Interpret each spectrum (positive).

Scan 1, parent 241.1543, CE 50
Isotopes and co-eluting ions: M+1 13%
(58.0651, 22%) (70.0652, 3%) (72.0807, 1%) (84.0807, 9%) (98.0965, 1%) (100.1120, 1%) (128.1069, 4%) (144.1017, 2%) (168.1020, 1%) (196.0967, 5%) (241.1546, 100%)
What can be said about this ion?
Ion formula C12H21N2O3+; adduct and structure open. Likely class: Carboxylic acids and derivatives. It comes off at 7.3 min.
Peaks:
m/z 241.1546 precursor
m/z 196.0967 C10H14NO3+ (C2H7N lost)
m/z 168.1020 C9H14NO2+ (C3H7NO lost)
m/z 144.1017 C7H14NO2+ (C5H7NO lost)
m/z 128.1069 C7H14NO+
m/z 98.0965 C6H12N+
m/z 84.0807 C5H10N+
m/z 70.0652 C4H8N+
m/z 58.0651 C3H8N+
Candidates, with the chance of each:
N,N-dimethyl-prolyl-proline, C[N+]1(C)CCCC1C(=O)N1CCCC1C(=O)O as [M]+ 0.30
CN(C)CCC=CC(=O)N1CCCC1C(=O)O as [M+H]+ (in silico) 0.03
not listed 0.67

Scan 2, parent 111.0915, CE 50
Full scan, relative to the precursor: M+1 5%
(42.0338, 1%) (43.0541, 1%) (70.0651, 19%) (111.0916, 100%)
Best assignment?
Ion formula C6H11N2+; adduct and structure open. It comes off at 7.4 min.
Peaks:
m/z 111.0916 precursor
m/z 70.0651 C4H8N+ (C2H3N lost)
m/z 43.0541 C3H7+ (C3H4N2 lost)
m/z 42.0338 C2H4N+ (C4H7N lost)

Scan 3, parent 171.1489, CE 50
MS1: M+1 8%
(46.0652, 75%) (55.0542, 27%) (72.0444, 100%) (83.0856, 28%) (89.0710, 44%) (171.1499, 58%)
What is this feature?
C9H18N2O, seen as [M+H]+; assigned to 3-Cyclohexyl-1,1-dimethylurea, CN(C)C(=O)NC1CCCCC1. Likely class: Organic carbonic acids and derivatives. It comes off at 7.4 min.
Peaks:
m/z 171.1499 precursor
m/z 89.0710 C3H9N2O+ (C6H10 lost)
m/z 83.0856 C6H11+ (C3H8N2O lost)
m/z 72.0444 C3H6NO+ (C6H13N lost)
m/z 55.0542 C4H7+
m/z 46.0652 C2H8N+
Candidates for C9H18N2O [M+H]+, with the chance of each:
3-Cyclohexyl-1,1-dimethylurea, CN(C)C(=O)NC1CCCCC1 0.92
not listed 0.08

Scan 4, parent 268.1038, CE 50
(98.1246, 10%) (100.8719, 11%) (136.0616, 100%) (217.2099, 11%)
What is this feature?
Ion formula C10H14N5O4+; adduct and structure open. It comes off at 7.3 min.
Peaks:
m/z 136.0616 C5H6N5+
Candidates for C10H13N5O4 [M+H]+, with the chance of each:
2-(hydroxymethyl)-5-(2-imino-1H-purin-9-yl)oxolane-3,4-diol, N=c1nc2c(c[nH]1)ncn2C1OC(CO)C(O)C1O 0.17
Adenosine, Nc1ncnc2c1ncn2C1OC(CO)C(O)C1O 0.06
2-(6-aminopurin-9-yl)oxane-3,4,5-triol, Nc1ncnc2c1ncn2C1OCC(O)C(O)C1O 0.04
not listed 0.73

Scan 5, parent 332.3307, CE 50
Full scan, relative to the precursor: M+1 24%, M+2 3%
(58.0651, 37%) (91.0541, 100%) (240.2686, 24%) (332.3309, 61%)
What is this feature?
[M]+ of C23H42N: Benzyl-dimethyl-tetradecylammonium, CCCCCCCCCCCCCC[N+](C)(C)Cc1ccccc1, or an isomer much like it. Likely class: Benzene and substituted derivatives. It comes off at 7.3 min.
Peaks:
m/z 332.3309 precursor
m/z 240.2686 C16H34N+ (C7H8 lost)
m/z 91.0541 C7H7+
m/z 58.0651 C3H8N+
Candidates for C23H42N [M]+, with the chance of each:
Benzyl-dimethyl-tetradecylammonium, CCCCCCCCCCCCCC[N+](C)(C)Cc1ccccc1 0.97
not listed 0.03

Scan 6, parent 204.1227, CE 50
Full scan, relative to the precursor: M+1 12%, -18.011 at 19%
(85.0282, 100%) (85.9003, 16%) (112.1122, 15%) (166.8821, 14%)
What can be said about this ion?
Ion formula C9H18NO4+; adduct and structure open. It comes off at 7.3 min.
Peaks:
m/z 112.1122 C7H14N+ (C2H4O4 lost)
m/z 85.0282 C4H5O2+

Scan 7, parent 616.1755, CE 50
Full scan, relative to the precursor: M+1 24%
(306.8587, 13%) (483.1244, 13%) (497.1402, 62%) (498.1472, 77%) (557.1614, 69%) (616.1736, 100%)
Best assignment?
No confident match or formula. It comes off at 7.3 min.

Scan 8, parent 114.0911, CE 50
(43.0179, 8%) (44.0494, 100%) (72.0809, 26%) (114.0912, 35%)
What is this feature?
Ion formula C6H12NO+; adduct and structure open. It comes off at 7.3 min.
Peaks:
m/z 114.0912 precursor
m/z 72.0809 C4H10N+ (C2H2O lost)
m/z 44.0494 C2H6N+ (C4H6O lost)
m/z 43.0179 C2H3O+ (C4H9N lost)

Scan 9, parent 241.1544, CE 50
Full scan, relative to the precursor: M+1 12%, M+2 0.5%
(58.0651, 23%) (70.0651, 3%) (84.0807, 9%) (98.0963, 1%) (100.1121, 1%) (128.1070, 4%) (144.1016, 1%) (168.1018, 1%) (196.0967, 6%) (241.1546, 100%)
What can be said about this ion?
Ion formula C12H21N2O3+; adduct and structure open. Likely class: Carboxylic acids and derivatives. It comes off at 7.4 min.
Peaks:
m/z 241.1546 precursor
m/z 196.0967 C10H14NO3+ (C2H7N lost)
m/z 144.1016 C7H14NO2+ (C5H7NO lost)
m/z 128.1070 C7H14NO+
m/z 98.0963 C6H12N+
m/z 84.0807 C5H10N+
m/z 70.0651 C4H8N+
m/z 58.0651 C3H8N+
Candidates, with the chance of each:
N,N-dimethyl-prolyl-proline, C[N+]1(C)CCCC1C(=O)N1CCCC1C(=O)O as [M]+ 0.30
CN(C)CCC=CC(=O)N1CCCC1C(=O)O as [M+H]+ (in silico) 0.03
not listed 0.67

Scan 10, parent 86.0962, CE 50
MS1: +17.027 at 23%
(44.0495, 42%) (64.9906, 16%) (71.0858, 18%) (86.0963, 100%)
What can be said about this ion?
Ion formula C5H12N+; adduct and structure open. Possibly formed in the source. It comes off at 7.3 min.
Peaks:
m/z 86.0963 precursor
m/z 44.0495 C2H6N+ (C3H6 lost)

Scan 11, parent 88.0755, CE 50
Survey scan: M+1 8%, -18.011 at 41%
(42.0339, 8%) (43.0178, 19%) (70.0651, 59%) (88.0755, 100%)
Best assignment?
C4H10NO+; most likely C4H9NO as [M+H]+. No structure assigned. It comes off at 7.4 min.
Peaks:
m/z 88.0755 precursor
m/z 70.0651 C4H8N+ (H2O lost)
m/z 43.0178 C2H3O+ (C2H7N lost)
m/z 42.0339 C2H4N+ (C2H6O lost)
Candidates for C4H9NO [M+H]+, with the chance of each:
Dimethylacetamide, CC(=O)N(C)C 0.10
N-ethylacetamide, CCNC(C)=O 0.06
2-(1-Aziridinyl)ethanol, OCCN1CC1 0.04
not listed 0.80

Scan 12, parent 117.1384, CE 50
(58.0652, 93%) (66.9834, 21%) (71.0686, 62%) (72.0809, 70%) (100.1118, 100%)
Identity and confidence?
C6H17N2+; most likely C6H16N2 as [M+H]+. No structure assigned. Likely class: Organonitrogen compounds. It comes off at 7.4 min.
Peaks:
m/z 100.1118 C6H14N+ (NH3 lost)
m/z 72.0809 C4H10N+ (C2H7N lost)
m/z 58.0652 C3H8N+ (C3H9N lost)

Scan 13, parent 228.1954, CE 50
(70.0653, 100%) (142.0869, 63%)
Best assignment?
Ion formula C13H26NO2+; adduct and structure open. It comes off at 7.4 min.
Peaks:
m/z 142.0869 C7H12NO2+ (C6H14 lost)
m/z 70.0653 C4H8N+

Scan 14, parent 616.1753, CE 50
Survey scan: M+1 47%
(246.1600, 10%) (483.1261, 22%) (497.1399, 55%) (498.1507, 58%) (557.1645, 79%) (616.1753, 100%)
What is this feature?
Unknown. It comes off at 7.4 min.

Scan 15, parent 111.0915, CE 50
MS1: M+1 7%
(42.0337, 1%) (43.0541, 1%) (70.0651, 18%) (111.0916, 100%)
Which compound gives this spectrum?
Ion formula C6H11N2+; adduct and structure open. It comes off at 7.3 min.
Peaks:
m/z 111.0916 precursor
m/z 70.0651 C4H8N+ (C2H3N lost)
m/z 43.0541 C3H7+ (C3H4N2 lost)
m/z 42.0337 C2H4N+ (C4H7N lost)

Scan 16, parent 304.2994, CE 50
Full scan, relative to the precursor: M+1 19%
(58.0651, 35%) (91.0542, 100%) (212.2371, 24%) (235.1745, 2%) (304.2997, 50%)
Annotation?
Ion formula C21H38N+; adduct and structure open. Likely class: Benzene and substituted derivatives. It comes off at 7.3 min.
Peaks:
m/z 304.2997 precursor
m/z 212.2371 C14H30N+ (C7H8 lost)
m/z 91.0542 C7H7+
m/z 58.0651 C3H8N+

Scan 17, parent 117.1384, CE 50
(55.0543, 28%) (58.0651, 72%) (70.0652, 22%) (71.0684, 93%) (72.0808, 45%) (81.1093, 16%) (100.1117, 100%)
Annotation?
C6H17N2+; most likely C6H16N2 as [M+H]+. No structure assigned. Likely class: Organonitrogen compounds. It comes off at 7.3 min.
Peaks:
m/z 100.1117 C6H14N+ (NH3 lost)
m/z 72.0808 C4H10N+ (C2H7N lost)
m/z 58.0651 C3H8N+ (C3H9N lost)
m/z 55.0543 C4H7+ (C2H10N2 lost)

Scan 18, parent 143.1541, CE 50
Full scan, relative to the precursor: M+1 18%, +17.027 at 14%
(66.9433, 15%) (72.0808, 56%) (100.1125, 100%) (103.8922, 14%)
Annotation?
Ion formula C8H19N2+; adduct and structure open. It comes off at 7.3 min.
Peaks:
m/z 100.1125 C6H14N+ (C2H5N lost)
m/z 72.0808 C4H10N+ (C4H9N lost)

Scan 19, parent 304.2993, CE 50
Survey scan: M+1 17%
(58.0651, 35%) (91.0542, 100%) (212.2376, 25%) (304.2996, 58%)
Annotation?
Ion formula C21H38N+; adduct and structure open. Likely class: Benzene and substituted derivatives. It comes off at 7.4 min.
Peaks:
m/z 304.2996 precursor
m/z 212.2376 C14H30N+ (C7H8 lost)
m/z 91.0542 C7H7+
m/z 58.0651 C3H8N+

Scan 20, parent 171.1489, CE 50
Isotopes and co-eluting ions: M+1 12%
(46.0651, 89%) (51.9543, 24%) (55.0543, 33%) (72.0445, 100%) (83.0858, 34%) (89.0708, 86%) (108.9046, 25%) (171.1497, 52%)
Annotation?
C9H18N2O, seen as [M+H]+; assigned to 3-Cyclohexyl-1,1-dimethylurea, CN(C)C(=O)NC1CCCCC1. Likely class: Organic carbonic acids and derivatives. It comes off at 7.3 min.
Peaks:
m/z 171.1497 precursor
m/z 89.0708 C3H9N2O+ (C6H10 lost)
m/z 83.0858 C6H11+ (C3H8N2O lost)
m/z 72.0445 C3H6NO+ (C6H13N lost)
m/z 55.0543 C4H7+
m/z 46.0651 C2H8N+
Candidates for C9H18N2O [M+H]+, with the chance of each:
3-Cyclohexyl-1,1-dimethylurea, CN(C)C(=O)NC1CCCCC1 0.92
not listed 0.08

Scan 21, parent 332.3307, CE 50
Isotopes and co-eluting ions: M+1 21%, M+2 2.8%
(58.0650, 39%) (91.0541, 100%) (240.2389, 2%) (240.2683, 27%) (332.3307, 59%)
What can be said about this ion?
Ion formula C23H42N+; adduct and structure open. Likely class: Benzene and substituted derivatives. It comes off at 7.4 min.
Peaks:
m/z 332.3307 precursor
m/z 240.2683 C16H34N+ (C7H8 lost)
m/z 91.0541 C7H7+
m/z 58.0650 C3H8N+

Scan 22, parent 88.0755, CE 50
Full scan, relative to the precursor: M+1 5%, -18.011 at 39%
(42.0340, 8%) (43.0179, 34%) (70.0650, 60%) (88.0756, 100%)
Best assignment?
C4H10NO+; most likely C4H9NO as [M+H]+. No structure assigned. It comes off at 7.3 min.
Peaks:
m/z 88.0756 precursor
m/z 70.0650 C4H8N+ (H2O lost)
m/z 43.0179 C2H3O+ (C2H7N lost)
m/z 42.0340 C2H4N+ (C2H6O lost)
Candidates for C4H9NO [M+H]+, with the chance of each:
Dimethylacetamide, CC(=O)N(C)C 0.19
N-ethylacetamide, CCNC(C)=O 0.06
2-(1-Aziridinyl)ethanol, OCCN1CC1 0.04
not listed 0.71

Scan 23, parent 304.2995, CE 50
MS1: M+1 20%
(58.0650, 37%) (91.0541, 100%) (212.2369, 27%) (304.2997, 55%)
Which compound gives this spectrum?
[M]+ of C21H38N: Benzododecinium, CCCCCCCCCCCC[N+](C)(C)Cc1ccccc1, or an isomer much like it. Likely class: Benzene and substituted derivatives. It comes off at 7.4 min.
Peaks:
m/z 304.2997 precursor
m/z 212.2369 C14H30N+ (C7H8 lost)
m/z 91.0541 C7H7+
m/z 58.0650 C3H8N+
Candidates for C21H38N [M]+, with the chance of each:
Benzododecinium, CCCCCCCCCCCC[N+](C)(C)Cc1ccccc1 0.97
not listed 0.03

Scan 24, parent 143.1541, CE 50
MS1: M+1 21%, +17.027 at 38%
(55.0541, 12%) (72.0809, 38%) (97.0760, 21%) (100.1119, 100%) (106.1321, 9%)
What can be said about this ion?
Ion formula C8H19N2+; adduct and structure open. It comes off at 7.4 min.
Peaks:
m/z 100.1119 C6H14N+ (C2H5N lost)
m/z 72.0809 C4H10N+ (C4H9N lost)
m/z 55.0541 C4H7+ (C4H12N2 lost)

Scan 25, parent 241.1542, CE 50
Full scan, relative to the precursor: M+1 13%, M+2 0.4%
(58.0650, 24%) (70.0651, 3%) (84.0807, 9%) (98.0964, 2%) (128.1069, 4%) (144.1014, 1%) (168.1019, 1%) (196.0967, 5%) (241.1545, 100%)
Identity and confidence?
Ion formula C12H21N2O3+; adduct and structure open. Likely class: Carboxylic acids and derivatives. It comes off at 7.4 min.
Peaks:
m/z 241.1545 precursor
m/z 196.0967 C10H14NO3+ (C2H7N lost)
m/z 128.1069 C7H14NO+
m/z 98.0964 C6H12N+
m/z 84.0807 C5H10N+
m/z 70.0651 C4H8N+
m/z 58.0650 C3H8N+
Candidates, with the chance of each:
N,N-dimethyl-prolyl-proline, C[N+]1(C)CCCC1C(=O)N1CCCC1C(=O)O as [M]+ 0.30
CN(C)CCC=CC(=O)N1CCCC1C(=O)O as [M+H]+ (in silico) 0.03
not listed 0.67

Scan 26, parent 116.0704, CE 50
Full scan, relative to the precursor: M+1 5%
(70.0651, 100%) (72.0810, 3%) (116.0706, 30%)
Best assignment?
C5H9NO2, seen as [M+H]+; assigned to Proline, O=C(O)C1CCCN1. Likely class: Carboxylic acids and derivatives. It comes off at 7.3 min.
Peaks:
m/z 116.0706 precursor
m/z 70.0651 C4H8N+ pyrrolinium (proline/pyrrolidine immonium)
Candidates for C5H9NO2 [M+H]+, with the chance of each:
Proline, O=C(O)C1CCCN1 0.96
not listed 0.04

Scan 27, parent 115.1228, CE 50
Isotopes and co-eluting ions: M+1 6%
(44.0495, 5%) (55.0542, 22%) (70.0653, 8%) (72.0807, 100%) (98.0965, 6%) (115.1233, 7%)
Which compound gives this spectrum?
C6H15N2+; most likely C6H14N2 as [M+H]+. No structure assigned. It comes off at 7.3 min.
Peaks:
m/z 115.1233 precursor
m/z 98.0965 C6H12N+ (NH3 lost)
m/z 72.0807 C4H10N+ (C2H5N lost)
m/z 70.0653 C4H8N+ (C2H7N lost)
m/z 55.0542 C4H7+ (C2H8N2 lost)
m/z 44.0495 C2H6N+ (C4H9N lost)
Candidates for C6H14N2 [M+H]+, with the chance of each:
2,4,5-trimethylimidazolidine, CC1NC(C)C(C)N1 0.05
2-methyl-1,3-diazepane, CC1NCCCCN1 0.04
N'-ethenylbutane-1,4-diamine, C=CNCCCCN 0.04
2-(aziridin-1-yl)-2-methylpropan-1-amine, CC(C)(CN)N1CC1 0.03
not listed 0.84

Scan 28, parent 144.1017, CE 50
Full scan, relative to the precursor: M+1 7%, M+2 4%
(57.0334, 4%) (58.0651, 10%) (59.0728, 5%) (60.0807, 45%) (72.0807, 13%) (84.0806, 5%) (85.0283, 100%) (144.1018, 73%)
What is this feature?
Ion formula C7H14NO2+; adduct and structure open. It comes off at 7.3 min.
Peaks:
m/z 144.1018 precursor
m/z 85.0283 C4H5O2+ (C3H9N lost)
m/z 84.0806 C5H10N+ (C2H4O2 lost)
m/z 72.0807 C4H10N+ (C3H4O2 lost)
m/z 60.0807 C3H10N+ (C4H4O2 lost)
m/z 58.0651 C3H8N+ (C4H6O2 lost)
m/z 57.0334 C3H5O+ (C4H9NO lost)

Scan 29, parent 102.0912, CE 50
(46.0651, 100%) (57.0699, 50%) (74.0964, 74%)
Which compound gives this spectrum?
Ion formula C5H12NO+; adduct and structure open. Possibly formed in the source. It comes off at 7.4 min.
Peaks:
m/z 74.0964 C4H12N+ (CO lost)
m/z 57.0699 C4H9+ (CH3NO lost)
m/z 46.0651 C2H8N+ (C3H4O lost)

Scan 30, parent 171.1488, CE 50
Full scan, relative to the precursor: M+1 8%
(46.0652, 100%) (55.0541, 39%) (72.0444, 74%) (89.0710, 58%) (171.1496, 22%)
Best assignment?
C9H19N2O+; most likely C9H18N2O as [M+H]+. No structure assigned. Likely class: Organic carbonic acids and derivatives. It comes off at 7.3 min.
Peaks:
m/z 171.1496 precursor
m/z 89.0710 C3H9N2O+ (C6H10 lost)
m/z 72.0444 C3H6NO+ (C6H13N lost)
m/z 55.0541 C4H7+
m/z 46.0652 C2H8N+
Candidates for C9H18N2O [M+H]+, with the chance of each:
3-Cyclohexyl-1,1-dimethylurea, CN(C)C(=O)NC1CCCCC1 0.31
not listed 0.69

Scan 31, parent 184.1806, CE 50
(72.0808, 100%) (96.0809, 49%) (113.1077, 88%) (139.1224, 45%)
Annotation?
Ion formula C10H22N3+; adduct and structure open. It comes off at 7.4 min.
Peaks:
m/z 139.1224 C8H15N2+ (C2H7N lost)
m/z 113.1077 C6H13N2+ (C4H9N lost)
m/z 96.0809 C6H10N+ (C4H12N2 lost)
m/z 72.0808 C4H10N+

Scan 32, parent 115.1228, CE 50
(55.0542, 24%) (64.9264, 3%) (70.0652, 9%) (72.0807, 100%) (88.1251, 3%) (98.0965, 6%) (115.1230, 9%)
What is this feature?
C6H15N2+; most likely C6H14N2 as [M+H]+. No structure assigned. It comes off at 7.4 min.
Peaks:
m/z 115.1230 precursor
m/z 98.0965 C6H12N+ (NH3 lost)
m/z 72.0807 C4H10N+ (C2H5N lost)
m/z 70.0652 C4H8N+ (C2H7N lost)
m/z 55.0542 C4H7+ (C2H8N2 lost)
Candidates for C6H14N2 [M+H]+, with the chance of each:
2,4,5-trimethylimidazolidine, CC1NC(C)C(C)N1 0.05
2-methyl-1,3-diazepane, CC1NCCCCN1 0.04
N'-ethenylbutane-1,4-diamine, C=CNCCCCN 0.04
2-(aziridin-1-yl)-2-methylpropan-1-amine, CC(C)(CN)N1CC1 0.03
not listed 0.84

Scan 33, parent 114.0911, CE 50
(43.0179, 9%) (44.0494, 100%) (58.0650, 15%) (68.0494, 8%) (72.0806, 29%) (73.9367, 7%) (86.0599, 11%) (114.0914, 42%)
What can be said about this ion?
Ion formula C6H12NO+; adduct and structure open. It comes off at 7.4 min.
Peaks:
m/z 114.0914 precursor
m/z 86.0599 C4H8NO+ (C2H4 lost)
m/z 72.0806 C4H10N+ (C2H2O lost)
m/z 68.0494 C4H6N+ (C2H6O lost)
m/z 58.0650 C3H8N+ (C3H4O lost)
m/z 44.0494 C2H6N+ (C4H6O lost)
m/z 43.0179 C2H3O+ (C4H9N lost)

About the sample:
Source: Homo sapiens (uninfected)
Instrument: Thermo Orbitrap Exploris 240
Material: red blood cells
Health: uninfected
Treatment: vehicle (DMSO)
Time: 12 h
Run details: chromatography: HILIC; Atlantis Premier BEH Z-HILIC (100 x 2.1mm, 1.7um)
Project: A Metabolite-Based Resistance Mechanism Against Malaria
